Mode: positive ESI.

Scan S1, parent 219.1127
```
146.096|0.030
148.112|0.048 [C10H14N+ loss of C2HNO2]
159.068|0.048
160.075|0.025
161.083|0.030
174.091|0.749 [C11H12NO+ loss of CH3NO]
176.107|0.347 [C11H14NO+ loss of HNCO]
177.103|0.065 [C10H13N2O+ loss of C2H2O]
187.087|0.035 [C11H11N2O+ loss of CH4O]
201.103|0.072
202.086|0.060 [C12H12NO2+ loss of NH3]
202.123|0.017
219.113|1.000 [precursor]
```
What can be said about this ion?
Ion C12H15N2O2+, likely [M+H]+ of C12H14N2O2; structure open. Confidence 0.95. tR 4.3 min.

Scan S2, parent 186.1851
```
84.081|0.009
85.065|0.015 [C5H9O+]
98.096|0.342 [C6H12N+ loss of C5H12O]
102.091|0.008
121.966|0.032
122.096|0.008
133.101|0.010
144.982|0.012
151.112|0.009
154.159|0.090 [C10H20N+ loss of CH4O]
168.139|0.010
168.175|0.050 [C11H22N+ loss of H2O]
169.122|0.011
169.133|0.008
169.183|0.011
186.185|1.000 [precursor]
```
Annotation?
Ion C11H24NO+, likely [M+H]+ of C11H23NO; structure open. Confidence 0.95. tR 4.4 min.
Ranked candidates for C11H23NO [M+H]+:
1-hexyl-1-oxidopiperidin-1-ium, CCCCCC[N+]1([O-])CCCCC1: 0.29
not listed: 0.71

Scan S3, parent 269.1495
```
163.087|0.243 [C9H11N2O+]
165.102|0.443 [C9H13N2O+]
181.098|0.024
195.113|0.768 [C10H15N2O2+ loss of C3H6O2]
205.097|0.333 [C11H13N2O2+ loss of C2H8O2]
207.113|0.212 [C11H15N2O2+ loss of C2H6O2]
219.114|0.029
221.038|0.040
227.139|1.000 [C11H19N2O3+ loss of C2H2O]
233.968|0.087
234.952|0.047
237.123|0.409 [C12H17N2O3+ loss of CH4O]
251.139|0.149 [C13H19N2O3+ loss of H2O]
251.978|0.047
269.151|0.037 [precursor]
```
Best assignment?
Ion C13H21N2O4+, likely [M+H]+ of C13H20N2O4; structure open. Confidence 0.90. tR 4.5 min.

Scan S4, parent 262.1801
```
91.054|0.065 [C7H7+]
117.070|0.044 [C9H9+]
131.085|0.024
185.133|0.040 [C14H17+ loss of C2H7NO2]
202.159|0.778 [C14H20N+ loss of C2H4O2]
209.154|0.038 [C13H21O2+ loss of C3H3N]
227.164|0.021
230.118|0.030
244.133|0.026
262.180|1.000 [precursor]
```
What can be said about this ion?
Composition C16H24NO2+; not identified further. Confidence 1.00. tR 4.6 min.

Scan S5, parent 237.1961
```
125.071|1.000 [C6H9N2O+]
181.133|0.040 [C10H17N2O+ loss of C4H8]
189.881|0.027
196.133|0.022
219.151|0.030
237.197|0.146 [precursor]
```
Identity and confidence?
Ion C14H25N2O+, likely [M+H]+ of C14H24N2O; structure open. Confidence 0.98. tR 4.8 min.

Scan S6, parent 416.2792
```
109.101|0.015 [C8H13+]
138.128|0.038 [C9H16N+]
162.128|0.029 [C11H16N+]
164.143|0.012
176.143|0.014 [C12H18N+]
177.151|0.039 [C12H19N+•]
178.159|0.024 [C12H20N+]
188.143|0.028 [C13H18N+]
190.159|0.135 [C13H20N+]
218.190|0.014 [C15H24N+]
274.216|0.170 [C18H28NO+]
352.264|0.012 [C24H34NO+ loss of CH2O2 + H2O]
374.903|0.014
375.137|0.014
375.183|0.011
380.259|0.034 [C25H34NO2+ loss of 2 H2O]
398.269|0.303 [C25H36NO3+ loss of H2O]
416.281|1.000 [precursor]
```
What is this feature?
Ion C25H38NO4+, likely [M+H]+ of C25H37NO4; structure open. Confidence 0.79. tR 5.0 min.
Ranked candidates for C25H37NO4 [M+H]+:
Phomacin C, CC1=CC2C=C(C)C(C)C3C(CC(C)C)NC(=O)C23C(=O)C=CC(O)CC(CO)C1: 0.09
Cytochrysin B, CC1=CC2C=C(C)C(C)C3C(CC(C)C)NC(=O)C23OC(=O)C=CC(O)CC(C)C1: 0.04
not listed: 0.87

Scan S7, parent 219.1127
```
124.076|0.010 [C7H10NO+ loss of C5H5NO]
145.101|0.006
159.080|0.007 [C11H11O+ loss of CH4N2O]
159.092|0.012 [C10H11N2+ loss of C2H4O2]
160.076|0.009 [C10H10NO+ loss of C2H5NO]
173.108|0.028 [C11H13N2+ loss of CH2O2]
174.091|0.009 [C11H12NO+ loss of CH3NO]
175.087|0.008 [C10H11N2O+ loss of C2H4O]
175.123|0.056 [C11H15N2+ loss of CO2]
177.103|0.009 [C10H13N2O+ loss of C2H2O]
178.086|0.011 [C10H12NO2+ loss of C2H3N]
178.123|0.008
187.087|0.007 [C11H11N2O+ loss of CH4O]
191.118|0.007 [C11H15N2O+ loss of CO]
201.102|0.155 [C12H13N2O+ loss of H2O]
202.123|0.007
204.090|0.006
219.113|1.000 [precursor]
```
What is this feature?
Ion C12H15N2O2+, likely [M+H]+ of C12H14N2O2; structure open. Confidence 0.74. tR 5.0 min.

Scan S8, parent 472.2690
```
110.096|0.044 [C7H12N+]
189.091|0.026
248.201|0.068 [C16H26NO+]
256.170|0.021
257.177|0.086
258.185|0.264 [C17H24NO+]
274.180|0.214 [C17H24NO2+]
390.244|0.020
418.237|0.082 [C27H32NO3+ loss of 3 H2O]
435.862|0.043
436.248|0.252 [C27H34NO4+ loss of 2 H2O]
436.845|0.037
453.873|0.091
454.258|1.000 [C27H36NO5+ loss of H2O]
472.269|0.505 [precursor]
```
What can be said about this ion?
Composition C27H38NO6+; not identified further. Confidence 0.94. tR 5.1 min.

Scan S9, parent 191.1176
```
101.060|0.080
173.107|0.972 [C11H13N2+ loss of H2O]
174.001|0.030
176.047|0.134
191.118|1.000 [precursor]
```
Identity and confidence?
Ion C11H15N2O+, likely [M+H]+ of C11H14N2O; structure open. Confidence 0.94. tR 5.1 min.

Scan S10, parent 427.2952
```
98.096|0.024
111.080|0.036
164.143|0.066 [C11H18N+]
176.143|0.031
190.159|0.207 [C13H20N+]
208.170|1.000 [C13H22NO+]
220.133|0.761 [C13H18NO2+]
272.164|0.068 [C17H22NO2+]
286.216|0.138 [C19H28NO+]
312.946|0.030
330.206|0.966 [C20H28NO3+ loss of C6H11N]
365.295|0.054 [C25H37N2+ loss of CH2O3]
386.164|0.027
409.234|0.673
409.286|0.154 [C26H37N2O2+ loss of H2O]
427.297|0.699 [precursor]
```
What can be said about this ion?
Ion C26H39N2O3+, likely [M+H]+ of C26H38N2O3; structure open. Confidence 0.94. tR 5.1 min.

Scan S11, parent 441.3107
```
164.144|0.025
190.159|0.099 [C13H20N+]
208.170|0.514 [C13H22NO+]
234.149|0.501 [C14H20NO2+]
286.181|0.052
344.222|1.000 [C21H30NO3+ loss of C6H11N]
360.865|0.068
423.300|0.048 [C27H39N2O2+ loss of H2O]
```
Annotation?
Composition C27H41N2O3+; not identified further. Confidence 0.98. tR 5.2 min.

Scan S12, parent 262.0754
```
165.023|0.009
217.054|0.024 [C10H9N4S+ loss of CH3NO]
234.081|0.421 [C10H12N5S+ loss of CO]
244.132|0.010
262.076|1.000 [precursor]
```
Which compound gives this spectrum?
Tentative composition C11H12N5OS+. Confidence 0.68. tR 5.3 min.

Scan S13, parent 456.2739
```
110.096|0.044 [C7H12N+]
163.075|0.023
189.091|0.026
248.201|0.048 [C16H26NO+]
257.177|0.065
258.185|0.433 [C17H24NO+]
270.185|0.029
274.180|0.223 [C17H24NO2+]
288.196|0.028
394.275|0.025
402.242|0.133 [C27H32NO2+ loss of 3 H2O]
412.284|0.028
420.253|0.288 [C27H34NO3+ loss of 2 H2O]
438.263|1.000 [C27H36NO4+ loss of H2O]
456.274|0.557 [precursor]
```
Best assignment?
Composition C27H38NO5+; not identified further. Confidence 0.99. tR 5.4 min.

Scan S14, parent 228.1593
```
98.096|0.034
112.112|0.065 [C7H14N+]
150.091|0.032
178.123|0.426 [C11H16NO+ loss of CH6O2]
196.133|1.000 [C11H18NO2+ loss of CH4O]
210.149|0.028
228.159|0.196 [precursor]
```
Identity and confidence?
Composition C12H22NO3+; not identified further. Confidence 1.00. tR 5.7 min.

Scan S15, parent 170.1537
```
86.060|0.037 [C4H8NO+ loss of C6H12]
93.070|0.015 [C7H9+ loss of C3H11NO]
97.065|0.026 [C6H9O+ loss of C4H11N]
100.076|0.065 [C5H10NO+ loss of C5H10]
107.086|0.013 [C8H11+ loss of C2H9NO]
110.096|0.019 [C7H12N+ loss of C3H8O]
111.080|0.060 [C7H11O+ loss of C3H9N]
111.117|0.016 [C8H15+ loss of C2H5NO]
112.076|0.015 [C6H10NO+ loss of C4H10]
114.091|0.145 [C6H12NO+ loss of C4H8]
125.096|0.012 [C8H13O+ loss of C2H7N]
128.107|0.014 [C7H14NO+ loss of C3H6]
128.953|0.109
135.117|0.035 [C10H15+ loss of H2O + NH3]
152.107|0.031
153.091|0.056
153.127|0.090 [C10H17O+ loss of NH3]
170.154|1.000 [precursor]
```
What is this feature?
Composition C10H20NO+; not identified further. Confidence 1.00. tR 5.8 min.

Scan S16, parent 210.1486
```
107.085|0.018 [C8H11+]
110.060|0.036 [C6H8NO+]
119.086|0.013 [C9H11+ loss of C3H9NO2]
122.060|0.011 [C7H8NO+ loss of C5H12O]
124.076|0.032 [C7H10NO+ loss of C5H10O]
128.953|0.028
134.096|0.012 [C9H12N+ loss of C3H8O2]
135.104|0.015
136.076|0.023 [C8H10NO+ loss of C4H10O]
145.101|0.016 [C11H13+ loss of CH7NO2]
150.091|0.083 [C9H12NO+ loss of C3H8O]
152.107|0.141 [C9H14NO+ loss of C3H6O]
154.086|0.015 [C8H12NO2+ loss of C4H8]
164.143|0.014 [C11H18N+ loss of CH2O2]
178.122|0.031 [C11H16NO+ loss of CH4O]
182.154|0.010 [C11H20NO+ loss of CO]
192.138|0.215 [C12H18NO+ loss of H2O]
210.149|1.000 [precursor]
```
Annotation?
Ion C12H20NO2+, likely [M+H]+ of C12H19NO2; structure open. Confidence 0.90. tR 5.9 min.

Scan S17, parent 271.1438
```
183.104|0.031
197.083|0.029
198.128|0.332 [C14H16N+ loss of C2H3NO2]
208.112|0.056 [C15H14N+ loss of CH5NO2]
211.098|0.042
226.086|0.029
226.123|0.760 [C15H16NO+ loss of CH3NO]
228.141|0.053
235.965|0.034
236.107|0.101 [C16H14NO+ loss of H2O + NH3]
239.095|0.052
242.105|0.101 [C14H14N2O2+•]
243.149|0.189 [C15H19N2O+ loss of CO]
253.135|0.089
253.974|0.041
254.117|0.790 [C16H16NO2+ loss of NH3]
256.121|0.043
271.144|1.000 [precursor]
```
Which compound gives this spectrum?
Ion C16H19N2O2+, likely [M+H]+ of C16H18N2O2; structure open. Confidence 0.89. tR 5.9 min.

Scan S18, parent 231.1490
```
139.075|0.046
157.086|0.021
167.070|0.040
174.128|0.035 [C12H16N+ loss of C2H3NO]
185.108|0.044 [C12H13N2+ loss of C2H6O]
186.128|0.017
188.107|0.044 [C12H14NO+ loss of C2H5N]
202.122|0.836 [C13H16NO+ loss of CH3N]
213.103|0.050
214.123|0.067 [C14H16NO+ loss of NH3]
231.149|1.000 [precursor]
```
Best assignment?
Ion C14H19N2O+, likely [M+H]+ of C14H18N2O; structure open. Confidence 0.91. tR 5.9 min.

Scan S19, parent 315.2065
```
199.123|0.006
200.131|0.046 [C13H16N2+•]
213.139|0.016 [C14H17N2+]
215.154|0.008 [C14H19N2+]
226.110|0.008
227.154|0.054 [C15H19N2+ loss of C4H8O2]
241.170|0.035 [C16H21N2+ loss of C3H6O2]
242.178|0.107 [C16H22N2+•]
244.121|0.017
256.933|0.008
259.144|0.170 [C15H19N2O2+ loss of C4H8]
269.011|0.005
271.144|0.017 [C16H19N2O2+ loss of C3H8]
274.143|0.009
274.944|0.026
300.183|0.121 [C18H24N2O2+•]
315.207|1.000 [precursor]
```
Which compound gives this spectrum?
Composition C19H27N2O2+; not identified further. Confidence 0.99. tR 5.9 min.

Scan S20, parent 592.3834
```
100.112|0.030 [C6H14N+]
122.096|0.049 [C8H12N+]
140.107|0.672 [C8H14NO+]
202.770|0.014
418.219|0.016
478.832|0.015
514.345|0.016
532.361|0.040 [C31H50NO6+ loss of C2H4O2]
534.803|0.017
537.809|0.015
538.803|0.032
555.816|0.029
556.811|0.025
574.372|0.109 [C33H52NO7+ loss of H2O]
592.385|1.000 [precursor]
```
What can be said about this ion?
Composition C33H54NO8+; not identified further. Confidence 0.91. tR 6.0 min.

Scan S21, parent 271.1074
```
169.076|0.027
185.071|0.070 [C11H9N2O+ loss of C4H6O2]
206.084|0.028
207.092|0.063 [C14H11N2+ loss of CH2O2 + H2O]
211.087|0.321 [C13H11N2O+ loss of C2H4O2]
213.065|0.029
235.087|0.220 [C15H11N2O+ loss of 2 H2O]
235.965|0.032
253.097|1.000 [C15H13N2O2+ loss of H2O]
253.974|0.039
271.108|0.414 [precursor]
```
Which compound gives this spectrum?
Ion C15H15N2O3+, likely [M+H]+ of C15H14N2O3; structure open. Confidence 0.86. tR 6.1 min.

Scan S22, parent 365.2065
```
146.096|0.028
158.096|0.026
172.112|0.035
186.128|0.022
187.135|0.128 [C13H17N+•]
188.143|0.045 [C13H18N+]
200.143|0.195 [C14H18N+]
202.159|0.022
214.159|0.045 [C15H20N+]
244.169|0.024
258.149|0.031
286.180|0.038
304.191|0.725 [C18H26NO3+ loss of CH3NO2]
330.171|0.032
348.181|1.000 [C19H26NO5+ loss of NH3]
365.210|0.052 [precursor]
```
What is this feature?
Composition C19H29N2O5+; not identified further. Confidence 0.98. tR 6.2 min.

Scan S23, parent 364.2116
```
100.112|0.110 [C6H14N+]
190.123|0.029 [C12H16NO+]
220.133|0.135 [C13H18NO2+]
258.185|0.032 [C17H24NO+]
286.180|0.315 [C18H24NO2+ loss of C2H6O3]
301.144|0.018 [C18H21O4+ loss of C2H9NO]
304.900|0.037
311.164|0.027 [C20H23O3+ loss of 2 H2O + NH3]
318.206|0.034 [C19H28NO3+ loss of CH2O2]
322.910|0.076
328.191|0.027 [C20H26NO3+ loss of 2 H2O]
329.138|0.023
329.175|0.055 [C20H25O4+ loss of H2O + NH3]
332.158|0.016
346.202|0.265 [C20H28NO4+ loss of H2O]
347.149|0.057
347.186|0.051 [C20H27O5+ loss of NH3]
364.212|1.000 [precursor]
```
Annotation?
Composition C20H30NO5+; not identified further. Confidence 0.99. tR 6.2 min.

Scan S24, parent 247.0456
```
83.049|0.034
169.032|0.038
184.055|0.113 [C9H12O2S+•]
188.144|0.044
203.155|0.029
215.019|0.161 [C9H11O2S2+ loss of CH4O]
216.999|0.053 [C8H9O3S2+ loss of C2H6]
219.150|0.036
229.137|0.056
230.043|1.000 [C10H14O2S2+•]
232.022|0.440 [C9H12O3S2+•]
247.046|0.895 [precursor]
```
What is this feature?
Ion C10H15O3S2+, likely [M+H]+ of C10H14O3S2; structure open. Confidence 0.95. tR 6.2 min.
Ranked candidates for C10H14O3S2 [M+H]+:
COc1cc([S+](C)[O-])c(OC)cc1SC (in silico): 0.22
not listed: 0.78

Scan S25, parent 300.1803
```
107.085|0.059 [C8H11+]
111.080|0.037
113.060|0.067 [C6H9O2+]
123.080|0.037
125.096|0.043 [C8H13O+]
129.054|0.031
153.091|0.033
181.086|0.166 [C10H13O3+]
181.122|0.078 [C11H17O2+]
205.122|0.053 [C13H17O2+ loss of C2H9NO3]
207.101|0.071 [C12H15O3+ loss of C3H11NO2]
223.133|0.309 [C13H19O3+ loss of C2H7NO2]
225.112|0.226 [C12H17O4+ loss of C3H9NO]
247.133|0.055 [C15H19O3+ loss of 2 H2O + NH3]
258.967|0.030
265.143|0.323 [C15H21O4+ loss of H2O + NH3]
276.941|0.053
283.154|1.000 [C15H23O5+ loss of NH3]
```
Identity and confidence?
Ion C15H26NO5+, likely [M+NH4]+ of C15H22O5; structure open. Confidence 0.98. tR 6.2 min.

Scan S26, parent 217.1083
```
157.041|0.031
172.087|0.887 [C10H10N3+ loss of CH3NO]
174.103|0.018
190.097|0.179 [C10H12N3O+ loss of HCN]
200.082|0.021
217.109|1.000 [precursor]
```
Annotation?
Ion C11H13N4O+, likely [M+H]+ of C11H12N4O; structure open. Confidence 0.95. tR 6.4 min.

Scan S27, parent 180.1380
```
93.070|0.007
98.060|0.026 [C5H8NO+ loss of C6H10]
110.060|0.011 [C6H8NO+ loss of C5H10]
111.068|0.008
121.101|0.021 [C9H13+ loss of C2H5NO]
123.080|0.047 [C8H11O+ loss of C3H7N]
124.076|0.238 [C7H10NO+ loss of C4H8]
136.076|0.008
137.083|0.114 [C8H11NO+•]
138.091|0.069 [C8H12NO+ loss of C3H6]
138.128|0.008
156.987|0.049
157.010|0.011
162.091|0.010
162.128|0.142 [C11H16N+ loss of H2O]
174.985|0.016
174.998|0.009
180.138|1.000 [precursor]
```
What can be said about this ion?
Composition C11H18NO+; not identified further. Confidence 1.00. tR 6.5 min.

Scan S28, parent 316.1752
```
129.070|0.227 [C10H9+]
175.075|0.236
179.107|0.374 [C11H15O2+]
189.091|0.986 [C12H13O2+]
203.106|0.214 [C13H15O2+]
207.101|0.483 [C12H15O3+]
217.086|0.306 [C13H13O3+ loss of C2H13NO3]
221.117|0.481 [C13H17O3+ loss of C2H9NO3]
235.096|0.317 [C13H15O4+ loss of C2H11NO2]
239.128|0.848 [C13H19O4+ loss of C2H7NO2]
249.112|1.000 [C14H17O4+ loss of CH9NO2]
253.107|0.315 [C13H17O5+ loss of C2H9NO]
253.143|0.279 [C14H21O4+ loss of CH5NO2]
263.128|0.288 [C15H19O4+ loss of 2 H2O + NH3]
267.123|0.388 [C14H19O5+ loss of CH7NO]
274.944|0.621
281.138|0.597 [C15H21O5+ loss of H2O + NH3]
299.149|0.355 [C15H23O6+ loss of NH3]
```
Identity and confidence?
Ion C15H26NO6+, likely [M+NH4]+ of C15H22O6; structure open. Confidence 0.99. tR 6.6 min.

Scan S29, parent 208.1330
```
117.070|0.035 [C9H9+ loss of C3H9NO2]
149.060|0.017 [C9H9O2+ loss of C3H9N]
150.067|0.008
159.080|0.015 [C11H11O+ loss of CH7NO]
161.083|0.016 [C10H11NO+•]
164.083|0.012
165.091|0.137 [C10H13O2+ loss of C2H5N]
166.971|0.022
176.107|0.035 [C11H14NO+ loss of CH4O]
177.091|0.029 [C11H13O2+ loss of CH5N]
177.115|0.029
179.107|0.096 [C11H15O2+ loss of CH3N]
184.969|0.030
184.982|0.011
190.121|0.012
191.106|0.021 [C12H15O2+ loss of NH3]
193.110|0.015 [C11H15NO2+•]
208.133|1.000 [precursor]
```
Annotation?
Composition C12H18NO2+; not identified further. Confidence 1.00. tR 6.6 min.

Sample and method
Source given for the study: environmental samples
Acquired on: Q Exactive
Sample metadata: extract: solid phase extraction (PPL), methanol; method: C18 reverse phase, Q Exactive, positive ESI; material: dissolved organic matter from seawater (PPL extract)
Project: Lab ETNP 2017 and 2018
Repository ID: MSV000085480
